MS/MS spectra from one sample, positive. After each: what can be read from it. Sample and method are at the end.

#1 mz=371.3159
83.048 [3]; 101.059 [24] C5H9O2+; 111.043 [20] C6H7O2+; 112.046 [1]; 113.132 [4]; 129.054 [100] C6H9O3+; 130.058 [6]; 147.064 [55] C6H11O4+; 148.068 [4]; 241.179 [3] C14H25O3+ (*C(=O)CCCCC(=O)OCC(CC)CCCC); 259.191 [1]
ID: [M+H]+, C22H42O4, CCCCC(CC)COC(=O)CCCCC(=O)OCC(CC)CCCC, Di(2-ethylhexyl) adipate [level 2] Isomers are not excluded. Retention time: 457 s.

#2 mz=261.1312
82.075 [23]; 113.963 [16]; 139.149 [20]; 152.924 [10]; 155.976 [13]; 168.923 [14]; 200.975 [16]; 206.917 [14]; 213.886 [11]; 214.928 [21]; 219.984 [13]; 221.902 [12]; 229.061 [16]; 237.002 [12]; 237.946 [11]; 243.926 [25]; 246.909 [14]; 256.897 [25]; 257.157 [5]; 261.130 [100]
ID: Unknown. Retention time: 639 s.

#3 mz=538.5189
79.052 [1]; 82.065 [3]; 83.084 [1]; 93.069 [1]; 95.085 [1]; 121.101 [1]; 236.238 [6]; 237.243 [1]; 252.269 [9]; 253.271 [2]; 256.262 [1]; 264.268 [100]; 265.270 [16]; 266.275 [1]; 282.279 [13]; 283.282 [3]; 490.504 [3]; 502.495 [6] C34H64NO+; 503.500 [2]; 520.508 [35]; 521.511 [8]; 522.518 [2]; 538.526 [2]
ID: ceramide; Cer 18:1;O2/16:0; C34H67NO3; [M+H]+. Retention time: 559 s.

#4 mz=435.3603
98.983 [100] H4O4P+; 100.988 [1]; 116.994 [12]; 282.223 [2]; 308.236 [2]; 433.350 [1]
ID: Likely formula C24H51O4P ([M+H]+, ion C24H52O4P+). Confidence 0.92. Retention time: 526 s.
Chance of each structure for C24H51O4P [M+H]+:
  Tris(2-ethylhexyl)phosphate, CCCCC(CC)COP(=O)(OCC(CC)CCCC)OCC(CC)CCCC, p=30%
  dodecyl dihexyl phosphate, CCCCCCCCCCCCOP(=O)(OCCCCCC)OCCCCCC, p=5%
  something else, p=65%

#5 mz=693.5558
81.069 [2]; 84.043 [1]; 85.101 [1]; 109.098 [3]; 123.114 [1]; 266.283 [2]; 280.301 [2]; 282.281 [2]; 284.294 [2]; 308.294 [4]; 309.297 [1]; 313.270 [1]; 322.311 [4]; 323.319 [1]; 326.304 [5] C20H40NO2+; 327.312 [3]; 340.323 [5]; 341.322 [1]; 516.512 [1]; 522.525 [2]; 534.525 [13]; 535.529 [3]; 550.522 [2]; 552.536 [100]; 553.539 [41]; 554.539 [6]; 650.512 [1]; 676.562 [2]; 691.442 [2]; 693.560 [8]
ID: Lipid PE-Cer 35:0;O3 (C37H77N2O7P, [M+H]+); chains and positions are not fixed. Confidence 0.91. Retention time: 719 s.

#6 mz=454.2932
81.068 [7]; 83.087 [5]; 94.071 [4]; 98.984 [12] H4O4P+; 109.108 [4]; 116.995 [4]; 123.122 [6]; 155.009 [4] C3H8O5P+; 174.075 [5] C7H12NO4+; 216.060 [6]; 219.118 [3]; 221.037 [3]; 255.891 [3]; 282.287 [9]; 289.105 [4]; 303.228 [5]; 308.094 [4]; 313.272 [100] C19H37O3+; 314.279 [16]; 324.814 [5]; 346.353 [3]; 347.298 [6]; 372.306 [5]; 390.711 [8]; 392.740 [4]; 393.114 [4]; 394.752 [4]; 408.748 [5]; 413.270 [4]; 435.326 [4]; 442.208 [6]; 443.068 [3]; 451.269 [3]; 451.407 [5]; 452.416 [11]; 452.486 [6]
ID: LPE 16:0, C21H44NO7P, [M+H]+; lysophosphatidylethanolamine by its class-specific fragments. Retention time: 698 s.

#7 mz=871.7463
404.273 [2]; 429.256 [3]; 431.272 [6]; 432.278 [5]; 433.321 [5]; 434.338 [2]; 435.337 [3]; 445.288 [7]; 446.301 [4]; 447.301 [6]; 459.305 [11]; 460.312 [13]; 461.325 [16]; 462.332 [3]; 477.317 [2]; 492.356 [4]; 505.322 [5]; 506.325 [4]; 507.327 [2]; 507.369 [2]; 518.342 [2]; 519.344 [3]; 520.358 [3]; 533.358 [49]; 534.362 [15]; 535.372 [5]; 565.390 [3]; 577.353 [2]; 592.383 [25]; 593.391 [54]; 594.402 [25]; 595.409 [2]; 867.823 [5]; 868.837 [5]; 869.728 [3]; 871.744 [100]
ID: No confident match or formula. Retention time: 588 s.

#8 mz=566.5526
86.057 [2]; 121.100 [2]; 133.083 [4]; 135.115 [3]; 159.118 [5]; 184.071 [4]; 184.105 [2]; 199.072 [2]; 201.150 [2]; 206.002 [2]; 221.131 [3]; 231.211 [2]; 235.133 [2]; 248.241 [2]; 252.267 [14] C17H34N+; 259.121 [3]; 264.075 [4]; 264.266 [100] C18H34N+; 265.274 [15]; 282.279 [22]; 315.775 [2]; 398.973 [2]; 491.435 [4]; 491.989 [2]; 509.365 [3]; 518.527 [6] C35H68NO+; 519.533 [5]; 530.540 [4]; 531.538 [4]; 540.990 [3]; 548.537 [51] C36H70NO2+; 549.537 [17]; 563.331 [3]; 563.374 [6]; 563.447 [2]; 564.502 [3]
ID: Likely formula C36H71NO3 ([M+H]+, ion C36H72NO3+). Class: Sphingolipids. Confidence 0.95. Retention time: 698 s.

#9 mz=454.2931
87.045 [15]; 90.973 [13]; 143.066 [12]; 159.113 [5]; 165.089 [7]; 179.183 [9]; 203.173 [12]; 204.132 [13]; 211.157 [4]; 221.077 [10]; 257.242 [12]; 280.149 [9]; 304.114 [9]; 313.273 [100] C19H37O3+; 314.212 [9]; 314.274 [18]; 315.910 [4]; 317.928 [5]; 339.152 [12]; 342.312 [6]; 387.723 [10]; 428.839 [8]; 433.822 [9]; 438.343 [7]; 443.120 [16]; 451.218 [12]; 451.268 [6]; 451.416 [50]
ID: LPE 16:0, C21H44NO7P, [M+H]+; lysophosphatidylethanolamine by its class-specific fragments. Retention time: 699 s.

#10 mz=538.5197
79.055 [2]; 81.070 [1]; 82.063 [2]; 83.086 [1]; 95.086 [1]; 236.238 [4]; 237.241 [1]; 252.269 [9]; 253.272 [2]; 254.247 [1]; 256.266 [3]; 264.268 [100]; 265.272 [14]; 282.278 [11] C18H36NO+; 283.285 [2]; 490.497 [3]; 491.500 [1]; 502.500 [7]; 503.506 [1]; 520.508 [29]; 521.513 [6]; 522.521 [2]
ID: [M+H]+ of Cer 18:1;O2/16:0, C34H67NO3 (rule-based lipid annotation). Double-bond positions are not determined. Retention time: 560 s.

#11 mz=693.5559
81.068 [4]; 82.067 [5]; 95.083 [5]; 101.090 [3]; 149.098 [3]; 157.107 [3]; 174.191 [3]; 184.072 [5] C5H15NO4P+; 264.279 [4]; 266.281 [3]; 282.276 [4]; 283.266 [3]; 299.258 [3]; 308.296 [10]; 312.297 [3]; 313.271 [7] C19H37O3+; 322.310 [4]; 326.308 [17]; 399.253 [3]; 435.361 [3]; 520.500 [4]; 522.529 [14]; 534.519 [14]; 535.525 [3]; 550.516 [7] C35H68NO3+; 551.532 [3]; 552.535 [100]; 552.744 [3]; 553.536 [43]; 554.541 [7]; 645.425 [3]; 690.545 [4]; 690.625 [4]; 691.449 [3]; 691.607 [3]; 693.560 [9]
ID: Composition C37H78N2O7P+; not identified further. Confidence 0.92. Retention time: 710 s.

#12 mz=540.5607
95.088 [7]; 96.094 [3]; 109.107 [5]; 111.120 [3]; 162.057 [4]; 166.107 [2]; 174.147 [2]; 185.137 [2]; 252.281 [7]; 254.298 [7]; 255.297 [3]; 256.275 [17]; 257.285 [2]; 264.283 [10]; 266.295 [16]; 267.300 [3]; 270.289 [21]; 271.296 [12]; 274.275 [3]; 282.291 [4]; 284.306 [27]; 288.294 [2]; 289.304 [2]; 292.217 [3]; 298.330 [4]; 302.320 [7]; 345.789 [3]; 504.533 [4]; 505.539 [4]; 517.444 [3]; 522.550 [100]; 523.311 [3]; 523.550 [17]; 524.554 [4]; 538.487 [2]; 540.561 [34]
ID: Unassigned. Retention time: 569 s.

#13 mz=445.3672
79.053 [5] C6H7+; 81.069 [26] C6H9+; 83.049 [6] C5H7O+; 83.085 [37] C6H11+; 85.101 [16] C6H13+; 95.084 [17]; 97.065 [5]; 97.101 [26] C7H13+; 107.085 [10] C8H11+; 109.100 [19] C8H13+; 111.079 [6] C7H11O+; 111.116 [18] C8H15+; 121.099 [7]; 123.080 [6] C8H11O+; 123.116 [14] C9H15+; 125.132 [9] C9H17+; 135.116 [11] C10H15+; 137.058 [11]; 137.130 [7]; 139.075 [100] C8H11O2+; 140.078 [6]; 149.132 [19] C11H17+; 151.073 [6]; 152.080 [5]; 163.147 [21] C12H19+; 165.053 [17] C9H9O3+; 165.090 [18] C10H13O2+; 177.163 [7] C13H21+; 193.087 [26]; 233.225 [5] C17H29+; 289.288 [22] C21H37+; 307.298 [56] C21H39O+; 308.299 [7]; 417.372 [17]; 427.354 [15] C29H47O2+; 445.366 [52] precursor
ID: Composition C29H49O3+; not identified further. Confidence 0.94. Retention time: 504 s.

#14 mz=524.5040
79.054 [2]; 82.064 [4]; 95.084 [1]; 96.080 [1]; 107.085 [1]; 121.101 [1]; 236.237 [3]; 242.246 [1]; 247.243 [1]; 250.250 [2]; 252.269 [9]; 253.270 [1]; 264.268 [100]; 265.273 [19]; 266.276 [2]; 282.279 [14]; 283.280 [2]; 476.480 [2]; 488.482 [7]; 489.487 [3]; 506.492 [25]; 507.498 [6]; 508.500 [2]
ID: Head-group and chain ions give ceramide: Cer 18:1;O2/15:0, C33H65NO3, [M+H]+. Retention time: 537 s.

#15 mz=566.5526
95.085 [4] C7H11+; 113.096 [2]; 120.086 [2]; 135.113 [2]; 137.095 [3]; 166.093 [2]; 170.155 [7]; 173.095 [2]; 247.243 [3]; 250.273 [2]; 252.268 [9]; 253.271 [2]; 264.268 [100]; 265.275 [17]; 266.272 [2]; 282.278 [19] C18H36NO+; 283.293 [4]; 293.309 [2]; 298.310 [3]; 308.128 [2]; 365.132 [2]; 382.771 [2]; 464.415 [2]; 518.528 [5] C35H68NO+; 519.536 [3]; 530.530 [8]; 531.531 [4]; 532.538 [2]; 548.539 [51]; 549.542 [12]; 550.538 [7]; 550.877 [3]; 551.547 [3]; 554.345 [2]; 564.479 [2]; 566.545 [4] precursor
ID: Cer 18:1;O2/18:0, C36H71NO3, [M+H]+; ceramide by its class-specific fragments. Double-bond positions are not determined. Retention time: 702 s.

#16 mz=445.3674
81.069 [32] C6H9+; 83.085 [34] C6H11+; 85.101 [19] C6H13+; 93.070 [11] C7H9+; 95.085 [29] C7H11+; 97.100 [29] C7H13+; 107.085 [16] C8H11+; 109.101 [19] C8H13+; 111.116 [20] C8H15+; 121.100 [10] C9H13+; 123.116 [25] C9H15+; 124.050 [7]; 125.132 [17] C9H17+; 135.116 [9] C10H15+; 139.075 [100] C8H11O2+; 139.149 [7]; 149.132 [18] C11H17+; 151.075 [14] C9H11O2+; 163.148 [16]; 165.053 [25] C9H9O3+; 165.091 [26] C10H13O2+; 165.159 [8]; 167.066 [7]; 177.162 [7] C13H21+; 193.085 [37] C11H13O3+; 203.106 [7] C13H15O2+; 205.193 [9] C15H25+; 221.117 [11]; 231.139 [10]; 289.288 [30]; 290.289 [7]; 305.212 [7]; 307.299 [51] C21H39O+; 417.371 [22] C28H49O2+; 427.356 [12] C29H47O2+; 445.366 [57] precursor
ID: Composition C29H49O3+; not identified further. Confidence 0.94. Retention time: 506 s.

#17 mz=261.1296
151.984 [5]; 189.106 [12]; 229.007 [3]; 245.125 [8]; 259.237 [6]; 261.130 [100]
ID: No annotation. Retention time: 689 s.

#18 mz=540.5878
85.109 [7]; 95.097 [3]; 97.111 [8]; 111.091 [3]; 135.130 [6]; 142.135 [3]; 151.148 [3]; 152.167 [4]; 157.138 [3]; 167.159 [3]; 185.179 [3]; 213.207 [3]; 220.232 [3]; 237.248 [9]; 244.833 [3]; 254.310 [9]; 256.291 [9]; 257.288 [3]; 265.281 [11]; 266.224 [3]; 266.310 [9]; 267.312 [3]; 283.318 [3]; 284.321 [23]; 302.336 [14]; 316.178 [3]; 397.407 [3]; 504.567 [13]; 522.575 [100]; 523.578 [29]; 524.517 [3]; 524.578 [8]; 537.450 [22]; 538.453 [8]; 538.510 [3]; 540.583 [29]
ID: No annotation. Retention time: 577 s.

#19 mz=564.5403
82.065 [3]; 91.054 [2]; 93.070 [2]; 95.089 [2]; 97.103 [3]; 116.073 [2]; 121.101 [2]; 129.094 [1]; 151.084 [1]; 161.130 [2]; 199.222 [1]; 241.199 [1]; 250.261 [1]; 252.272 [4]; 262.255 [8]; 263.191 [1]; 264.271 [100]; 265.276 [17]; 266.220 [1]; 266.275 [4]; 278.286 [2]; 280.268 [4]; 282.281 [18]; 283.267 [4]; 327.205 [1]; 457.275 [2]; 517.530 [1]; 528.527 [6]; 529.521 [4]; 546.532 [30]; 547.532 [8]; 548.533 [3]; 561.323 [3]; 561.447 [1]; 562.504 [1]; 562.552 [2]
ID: No annotation. Retention time: 563 s.

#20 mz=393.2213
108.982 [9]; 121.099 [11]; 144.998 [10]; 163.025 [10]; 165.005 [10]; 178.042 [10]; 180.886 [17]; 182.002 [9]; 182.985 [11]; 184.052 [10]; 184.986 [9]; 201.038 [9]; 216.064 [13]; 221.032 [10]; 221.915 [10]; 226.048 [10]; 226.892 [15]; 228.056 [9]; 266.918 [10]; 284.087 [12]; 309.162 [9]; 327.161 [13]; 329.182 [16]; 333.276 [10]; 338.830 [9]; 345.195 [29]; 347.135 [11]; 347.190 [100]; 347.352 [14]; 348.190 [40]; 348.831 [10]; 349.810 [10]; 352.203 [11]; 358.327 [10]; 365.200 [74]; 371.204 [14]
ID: No confident match or formula. Retention time: 632 s.

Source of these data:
Source: Homo sapiens
Mass spectrometer: maXis
Study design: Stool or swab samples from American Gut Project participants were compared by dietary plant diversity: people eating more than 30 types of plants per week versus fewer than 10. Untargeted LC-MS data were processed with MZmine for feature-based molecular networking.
Method: maXis QTOF LC-MS
Title: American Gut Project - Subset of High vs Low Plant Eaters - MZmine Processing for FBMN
